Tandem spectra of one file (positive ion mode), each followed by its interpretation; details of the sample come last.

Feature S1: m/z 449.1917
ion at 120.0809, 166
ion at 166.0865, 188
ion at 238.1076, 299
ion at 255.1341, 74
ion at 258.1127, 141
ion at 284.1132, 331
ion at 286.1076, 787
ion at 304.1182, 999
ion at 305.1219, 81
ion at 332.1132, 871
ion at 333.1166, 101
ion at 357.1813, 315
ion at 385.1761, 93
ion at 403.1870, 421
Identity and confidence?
Fragments: 403.1870 C21H27N2O6+, 332.1132 C17H18NO6+, 304.1182 C16H18NO5+, 286.1076 C16H16NO4+. Likely formula C22H28N2O8 ([M+H]+, ion C22H29N2O8+). Likely class: Carboxylic acids and derivatives. RT = 3.7 min

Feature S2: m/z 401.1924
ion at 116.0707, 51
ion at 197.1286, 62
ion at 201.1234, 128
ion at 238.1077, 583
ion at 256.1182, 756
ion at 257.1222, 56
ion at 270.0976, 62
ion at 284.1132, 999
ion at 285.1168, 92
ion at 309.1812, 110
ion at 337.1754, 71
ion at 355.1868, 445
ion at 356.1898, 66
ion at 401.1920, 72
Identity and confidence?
Assigned ions: 284.1132 C13H18NO6+, 256.1182 C12H18NO5+, 238.1077 C12H16NO4+. Likely formula C18H28N2O8 ([M+H]+, ion C18H29N2O8+). RT = 3.2 min

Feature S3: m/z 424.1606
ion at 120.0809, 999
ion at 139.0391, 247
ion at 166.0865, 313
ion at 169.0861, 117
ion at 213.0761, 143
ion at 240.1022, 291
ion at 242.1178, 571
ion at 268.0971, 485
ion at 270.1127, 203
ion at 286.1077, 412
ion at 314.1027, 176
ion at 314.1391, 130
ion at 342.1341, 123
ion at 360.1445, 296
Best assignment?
Main product ions: 360.1445 C19H22NO6+, 286.1077 C16H16NO4+, 242.1178 C15H16NO2+, 240.1022 C15H14NO2+, 166.0865 C9H12NO2+, 120.0809 C8H10N+. Composition C20H26NO9+; not identified further. Likely class: Carboxylic acids and derivatives. RT = 3.1 min

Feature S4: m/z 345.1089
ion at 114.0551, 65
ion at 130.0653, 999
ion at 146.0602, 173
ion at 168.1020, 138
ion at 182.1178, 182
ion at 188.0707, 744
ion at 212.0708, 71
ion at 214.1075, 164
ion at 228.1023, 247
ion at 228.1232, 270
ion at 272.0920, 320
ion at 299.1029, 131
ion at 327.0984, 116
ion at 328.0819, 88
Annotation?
Fragments: 272.0920 C15H14NO4+, 228.1023 C14H14NO2+, 188.0707 C11H10NO2+, 130.0653 C9H8N+. Likely formula C17H16N2O6 ([M+H]+, ion C17H17N2O6+). RT = 3.6 min

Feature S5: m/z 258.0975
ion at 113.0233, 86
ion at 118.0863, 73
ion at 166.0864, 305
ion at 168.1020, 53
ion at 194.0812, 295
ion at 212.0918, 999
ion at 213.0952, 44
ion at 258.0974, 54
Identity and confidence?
Fragments: 212.0918 C10H14NO4+, 194.0812 C10H12NO3+, 166.0864 C9H12NO2+, 113.0233 C5H5O3+. Composition C11H16NO6+; not identified further. Likely class: Carboxylic acids and derivatives. RT = 3.5 min

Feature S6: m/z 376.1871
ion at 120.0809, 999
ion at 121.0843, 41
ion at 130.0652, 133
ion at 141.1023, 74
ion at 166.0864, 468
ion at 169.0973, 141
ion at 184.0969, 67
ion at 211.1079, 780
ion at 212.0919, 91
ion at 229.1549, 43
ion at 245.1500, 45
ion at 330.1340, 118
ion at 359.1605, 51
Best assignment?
Fragments: 330.1340 C18H20NO5+, 211.1079 C10H15N2O3+, 169.0973 C8H13N2O2+, 166.0864 C9H12NO2+, 130.0652 C9H8N+, 120.0809 C8H10N+. Composition C19H26N3O5+; not identified further. RT = 3.7 min

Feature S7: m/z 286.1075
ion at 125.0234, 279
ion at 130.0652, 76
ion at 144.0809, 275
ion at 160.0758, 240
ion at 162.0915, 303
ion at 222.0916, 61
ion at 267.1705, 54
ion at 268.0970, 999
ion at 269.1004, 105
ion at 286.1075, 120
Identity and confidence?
Peaks explained: 268.0970 C16H14NO3+, 162.0915 C10H12NO+, 125.0234 C6H5O3+. Likely formula C16H15NO4 ([M+H]+, ion C16H16NO4+). RT = 3.6 min

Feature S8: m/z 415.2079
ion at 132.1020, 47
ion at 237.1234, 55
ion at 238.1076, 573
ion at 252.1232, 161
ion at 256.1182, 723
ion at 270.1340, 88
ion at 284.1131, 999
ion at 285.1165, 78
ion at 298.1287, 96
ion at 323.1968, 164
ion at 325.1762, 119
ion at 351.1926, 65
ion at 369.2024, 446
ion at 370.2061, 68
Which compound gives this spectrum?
Peaks explained: 284.1131 C13H18NO6+, 256.1182 C12H18NO5+. Likely formula C19H30N2O8 ([M+H]+, ion C19H31N2O8+). RT = 3.7 min

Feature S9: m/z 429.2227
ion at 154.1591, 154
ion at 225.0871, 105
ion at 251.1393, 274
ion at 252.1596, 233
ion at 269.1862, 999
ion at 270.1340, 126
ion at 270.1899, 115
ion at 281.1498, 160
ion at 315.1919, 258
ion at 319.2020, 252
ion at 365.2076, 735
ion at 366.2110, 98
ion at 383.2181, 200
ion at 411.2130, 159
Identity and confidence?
Assigned ions: 365.2076 C19H29N2O5+, 315.1919 C15H27N2O5+, 269.1862 C14H25N2O3+, 251.1393 C13H19N2O3+. Likely formula C20H32N2O8 ([M+H]+, ion C20H33N2O8+). Likely class: Carboxylic acids and derivatives. RT = 3.7 min

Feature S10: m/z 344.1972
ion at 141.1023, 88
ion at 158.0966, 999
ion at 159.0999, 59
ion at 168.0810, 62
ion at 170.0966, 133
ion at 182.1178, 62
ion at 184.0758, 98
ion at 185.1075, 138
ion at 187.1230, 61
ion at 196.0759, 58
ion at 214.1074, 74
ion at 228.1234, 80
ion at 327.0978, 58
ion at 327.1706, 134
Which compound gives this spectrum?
Fragments: 185.1075 C12H13N2+, 158.0966 C11H12N+. Likely formula C19H25N3O3 ([M+H]+, ion C19H26N3O3+). RT = 3.5 min.
Candidates for C19H25N3O3 [M+H]+, with the chance of each: 0.11 CCC(C)C(NC(=O)C1Cc2c([nH]c3ccccc23)C(C)N1)C(=O)O (in silico); 0.03 CC(C)CC(NC(=O)C1Cc2c([nH]c3ccccc23)C(C)N1)C(=O)O (in silico); 0.86 none of these

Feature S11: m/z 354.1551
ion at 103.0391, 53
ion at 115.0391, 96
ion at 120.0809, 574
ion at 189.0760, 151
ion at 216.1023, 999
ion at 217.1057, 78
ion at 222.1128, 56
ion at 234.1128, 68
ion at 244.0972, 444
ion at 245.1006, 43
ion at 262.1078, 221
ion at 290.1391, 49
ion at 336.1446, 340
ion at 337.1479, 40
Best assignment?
Main product ions: 216.1023 C13H14NO2+, 120.0809 C8H10N+. Likely formula C17H23NO7 ([M+H]+, ion C17H24NO7+). RT = 3.2 min

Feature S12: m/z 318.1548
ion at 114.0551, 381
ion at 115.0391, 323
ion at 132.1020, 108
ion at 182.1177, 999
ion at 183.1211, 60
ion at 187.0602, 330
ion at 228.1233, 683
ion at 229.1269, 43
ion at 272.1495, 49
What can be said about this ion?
Assigned ions: 228.1233 C11H18NO4+, 182.1177 C10H16NO2+, 114.0551 C5H8NO2+. Likely formula C14H23NO7 ([M+H]+, ion C14H24NO7+). Likely class: Carboxylic acids and derivatives. RT = 3.7 min

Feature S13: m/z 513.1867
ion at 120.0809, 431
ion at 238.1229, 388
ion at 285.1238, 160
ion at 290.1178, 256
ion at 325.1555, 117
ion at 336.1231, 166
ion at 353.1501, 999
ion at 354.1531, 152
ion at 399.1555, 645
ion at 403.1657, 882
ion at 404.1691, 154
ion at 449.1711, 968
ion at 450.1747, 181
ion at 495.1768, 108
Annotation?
Peaks explained: 449.1711 C25H25N2O6+, 353.1501 C20H21N2O4+. Likely formula C26H28N2O9 ([M+H]+, ion C26H29N2O9+). RT = 3.8 min

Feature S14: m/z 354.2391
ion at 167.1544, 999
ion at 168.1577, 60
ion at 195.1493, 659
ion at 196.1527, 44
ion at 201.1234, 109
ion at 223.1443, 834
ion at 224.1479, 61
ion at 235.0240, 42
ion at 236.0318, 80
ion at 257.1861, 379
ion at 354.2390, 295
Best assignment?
Fragments: 223.1443 C12H19N2O2+, 195.1493 C11H19N2O+, 167.1544 C10H19N2+. Likely formula C18H31N3O4 ([M+H]+, ion C18H32N3O4+). RT = 3.1 min

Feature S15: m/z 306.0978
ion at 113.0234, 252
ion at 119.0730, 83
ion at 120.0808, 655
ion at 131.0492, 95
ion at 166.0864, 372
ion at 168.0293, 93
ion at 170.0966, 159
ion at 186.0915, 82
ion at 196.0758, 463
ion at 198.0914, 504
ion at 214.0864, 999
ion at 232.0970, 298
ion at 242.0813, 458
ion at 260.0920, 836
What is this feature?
Peaks explained: 260.0920 C14H14NO4+, 214.0864 C13H12NO2+. Composition C15H16NO6+; not identified further. Likely class: Carboxylic acids and derivatives. RT = 3.5 min

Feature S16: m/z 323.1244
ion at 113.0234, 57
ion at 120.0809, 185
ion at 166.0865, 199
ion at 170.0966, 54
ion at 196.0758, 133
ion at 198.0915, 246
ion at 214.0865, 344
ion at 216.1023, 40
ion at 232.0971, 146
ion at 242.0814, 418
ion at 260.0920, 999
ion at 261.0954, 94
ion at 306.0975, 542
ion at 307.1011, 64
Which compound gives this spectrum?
Fragments: 306.0975 C15H16NO6+, 260.0920 C14H14NO4+, 242.0814 C14H12NO3+, 214.0865 C13H12NO2+, 198.0915 C13H12NO+, 166.0865 C9H12NO2+. Likely formula C15H15NO6 ([M+NH4]+, ion C15H19N2O6+). RT = 3.5 min

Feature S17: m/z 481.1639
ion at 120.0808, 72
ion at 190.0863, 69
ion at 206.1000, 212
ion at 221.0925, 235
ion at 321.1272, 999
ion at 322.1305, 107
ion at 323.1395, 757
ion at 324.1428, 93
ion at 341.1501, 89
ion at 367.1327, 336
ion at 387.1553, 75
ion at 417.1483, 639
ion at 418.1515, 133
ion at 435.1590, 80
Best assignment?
Main product ions: 417.1483 C21H25N2O5S+, 367.1327 C17H23N2O5S+, 323.1395 C19H19N2O3+, 321.1272 C16H21N2O3S+. Likely formula C22H28N2O8S ([M+H]+, ion C22H29N2O8S+). RT = 3.9 min

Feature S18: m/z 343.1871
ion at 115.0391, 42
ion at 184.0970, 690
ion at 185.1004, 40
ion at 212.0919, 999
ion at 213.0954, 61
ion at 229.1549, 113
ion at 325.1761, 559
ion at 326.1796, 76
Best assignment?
Main product ions: 325.1761 C16H25N2O5+, 229.1549 C11H21N2O3+, 212.0919 C10H14NO4+, 184.0970 C9H14NO3+. Likely formula C16H26N2O6 ([M+H]+, ion C16H27N2O6+). RT = 3.2 min.
Candidates for C16H26N2O6 [M+H]+, with the chance of each: 0.07 CCC(C)C(NC(=O)C1CCCN1C(=O)CCCC(=O)O)C(=O)O (in silico); 0.05 CC(C)CC(NC(=O)C1CCCN1C(=O)CCCC(=O)O)C(=O)O (in silico); 0.88 none of these

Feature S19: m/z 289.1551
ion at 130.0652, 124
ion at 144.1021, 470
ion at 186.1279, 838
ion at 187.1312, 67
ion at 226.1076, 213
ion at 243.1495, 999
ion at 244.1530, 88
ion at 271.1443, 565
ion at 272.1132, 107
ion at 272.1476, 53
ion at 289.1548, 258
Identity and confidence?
Composition C16H21N2O3+; not identified further. RT = 3.2 min

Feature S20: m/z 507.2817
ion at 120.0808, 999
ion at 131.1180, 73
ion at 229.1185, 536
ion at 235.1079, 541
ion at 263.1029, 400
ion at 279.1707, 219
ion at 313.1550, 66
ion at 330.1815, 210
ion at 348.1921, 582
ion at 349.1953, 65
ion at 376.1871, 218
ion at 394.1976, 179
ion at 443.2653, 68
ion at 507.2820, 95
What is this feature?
Fragment formulas: 348.1921 C18H26N3O4+, 235.1079 C12H15N2O3+, 120.0808 C8H10N+. Likely formula C25H38N4O7 ([M+H]+, ion C25H39N4O7+). RT = 3.6 min

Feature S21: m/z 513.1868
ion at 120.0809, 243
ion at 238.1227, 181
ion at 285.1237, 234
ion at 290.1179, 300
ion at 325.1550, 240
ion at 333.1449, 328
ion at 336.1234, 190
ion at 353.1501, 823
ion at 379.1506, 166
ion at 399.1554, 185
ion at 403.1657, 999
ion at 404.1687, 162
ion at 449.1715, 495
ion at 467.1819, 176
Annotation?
Fragment formulas: 449.1715 C25H25N2O6+, 403.1657 C24H23N2O4+, 353.1501 C20H21N2O4+, 333.1449 C17H21N2O5+, 290.1179 C19H16NO2+, 120.0809 C8H10N+. Likely formula C26H28N2O9 ([M+H]+, ion C26H29N2O9+). Likely class: Carboxylic acids and derivatives. RT = 3.4 min

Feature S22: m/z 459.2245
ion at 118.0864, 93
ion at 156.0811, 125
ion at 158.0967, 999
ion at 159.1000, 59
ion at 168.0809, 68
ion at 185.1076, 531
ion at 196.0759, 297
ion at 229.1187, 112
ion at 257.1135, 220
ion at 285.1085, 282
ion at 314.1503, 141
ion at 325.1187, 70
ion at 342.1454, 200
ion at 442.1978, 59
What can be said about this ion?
Fragment formulas: 342.1454 C18H20N3O4+, 285.1085 C12H17N2O6+, 257.1135 C11H17N2O5+, 196.0759 C13H10NO+, 185.1076 C12H13N2+, 158.0967 C11H12N+. Likely formula C23H30N4O6 ([M+H]+, ion C23H31N4O6+). Likely class: Carboxylic acids and derivatives. RT = 3.3 min

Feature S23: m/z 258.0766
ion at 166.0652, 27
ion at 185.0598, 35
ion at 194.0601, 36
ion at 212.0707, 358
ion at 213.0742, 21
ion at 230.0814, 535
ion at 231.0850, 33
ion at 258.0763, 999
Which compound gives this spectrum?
Peaks explained: 230.0814 C13H12NO3+, 212.0707 C13H10NO2+, 194.0601 C13H8NO+, 185.0598 C12H9O2+. Likely formula C14H11NO4 ([M+H]+, ion C14H12NO4+). RT = 3.3 min

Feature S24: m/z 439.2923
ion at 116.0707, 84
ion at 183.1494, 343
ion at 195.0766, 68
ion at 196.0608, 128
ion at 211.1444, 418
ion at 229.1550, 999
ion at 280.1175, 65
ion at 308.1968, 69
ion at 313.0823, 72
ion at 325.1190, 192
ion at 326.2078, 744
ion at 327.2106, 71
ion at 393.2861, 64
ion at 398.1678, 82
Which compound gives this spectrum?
Likely formula C22H38N4O5 ([M+H]+, ion C22H39N4O5+). Likely class: Polypeptides. RT = 3.7 min.
Candidates for C22H38N4O5 [M+H]+, with the chance of each: 0.09 CC(C)CC(N)C(=O)N1CCCC1C(=O)N1CCCC1C(=O)NC(CC(C)C)C(=O)O; 0.07 CCC(C)C(N)C(=O)N1CCCC1C(=O)N1CCCC1C(=O)NC(CC(C)C)C(=O)O (in silico); 0.04 CCC(C)C(NC(=O)C1CCCN1C(=O)C1CCCN1C(=O)C(N)CC(C)C)C(=O)O (in silico); 0.04 CCC(C)C(N)C(=O)N1CCCC1C(=O)N1CCCC1C(=O)NC(C(=O)O)C(C)CC (in silico); 0.76 none of these

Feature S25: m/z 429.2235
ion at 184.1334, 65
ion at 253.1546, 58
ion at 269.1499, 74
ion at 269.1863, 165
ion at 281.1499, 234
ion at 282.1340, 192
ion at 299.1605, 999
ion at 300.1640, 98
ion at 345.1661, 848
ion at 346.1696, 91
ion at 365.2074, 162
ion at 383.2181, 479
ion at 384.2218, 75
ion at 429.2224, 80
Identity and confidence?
Assigned ions: 383.2181 C19H31N2O6+, 345.1661 C15H25N2O7+, 299.1605 C14H23N2O5+, 282.1340 C14H20NO5+, 281.1499 C14H21N2O4+, 269.1863 C14H25N2O3+. Likely formula C20H32N2O8 ([M+H]+, ion C20H33N2O8+). Likely class: Carboxylic acids and derivatives. RT = 3.4 min

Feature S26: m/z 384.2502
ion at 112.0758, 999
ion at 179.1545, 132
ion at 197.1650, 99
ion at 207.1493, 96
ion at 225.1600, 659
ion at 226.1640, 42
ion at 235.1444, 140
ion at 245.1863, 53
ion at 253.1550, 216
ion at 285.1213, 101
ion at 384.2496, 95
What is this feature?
Main product ions: 253.1550 C13H21N2O3+, 225.1600 C12H21N2O2+, 112.0758 C6H10NO+. Likely formula C19H33N3O5 ([M+H]+, ion C19H34N3O5+). RT = 3.3 min

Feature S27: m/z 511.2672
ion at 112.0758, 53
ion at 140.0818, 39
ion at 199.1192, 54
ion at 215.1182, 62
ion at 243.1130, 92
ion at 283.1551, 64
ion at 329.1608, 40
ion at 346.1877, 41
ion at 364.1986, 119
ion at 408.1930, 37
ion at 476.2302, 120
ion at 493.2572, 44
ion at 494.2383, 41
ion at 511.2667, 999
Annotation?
Assigned ions: 476.2302 C26H30N5O4+, 364.1986 C17H26N5O4+, 243.1130 C14H15N2O2+. Likely formula C26H34N6O5 ([M+H]+, ion C26H35N6O5+). RT = 3.2 min

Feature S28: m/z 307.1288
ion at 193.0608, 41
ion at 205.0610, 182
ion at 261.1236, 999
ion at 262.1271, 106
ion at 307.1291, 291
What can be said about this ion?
Peaks explained: 261.1236 C14H17N2O3+, 205.0610 C10H9N2O3+, 193.0608 C9H9N2O3+. Best ion formula, uncertain: C15H19N2O5+. RT = 3.6 min

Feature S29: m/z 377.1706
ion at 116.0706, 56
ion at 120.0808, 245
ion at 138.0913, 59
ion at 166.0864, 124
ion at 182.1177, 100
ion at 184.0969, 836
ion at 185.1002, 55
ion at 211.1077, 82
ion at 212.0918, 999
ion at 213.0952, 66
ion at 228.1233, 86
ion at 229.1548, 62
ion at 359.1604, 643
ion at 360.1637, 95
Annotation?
Fragment formulas: 212.0918 C10H14NO4+, 184.0969 C9H14NO3+. Likely formula C19H24N2O6 ([M+H]+, ion C19H25N2O6+). Likely class: Carboxylic acids and derivatives. RT = 3.6 min.
Candidates for C19H24N2O6 [M+H]+, with the chance of each: 0.16 O=C(O)CCCC(=O)N1CCCC1C(=O)NC(Cc1ccccc1)C(=O)O (in silico); 0.84 none of these

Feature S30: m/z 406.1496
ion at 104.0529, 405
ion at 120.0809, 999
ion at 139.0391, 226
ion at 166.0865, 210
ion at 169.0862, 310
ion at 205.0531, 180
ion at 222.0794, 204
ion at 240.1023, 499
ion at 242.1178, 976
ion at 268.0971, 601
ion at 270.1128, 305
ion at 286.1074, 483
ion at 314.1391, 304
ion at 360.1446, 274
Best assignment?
Assigned ions: 242.1178 C15H16NO2+, 120.0809 C8H10N+. Composition C20H24NO8+; not identified further. RT = 3.1 min

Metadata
Sample origin: Streptomyces sp. BK387
Acquired on: Q Exactive
Material: culture supernatant
Strain: Streptomyces sp. BK387
Medium: R2A
Method: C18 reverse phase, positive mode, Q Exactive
Extract: methanol-water (1:1)
Study: Populus trees 153 microbial isolates
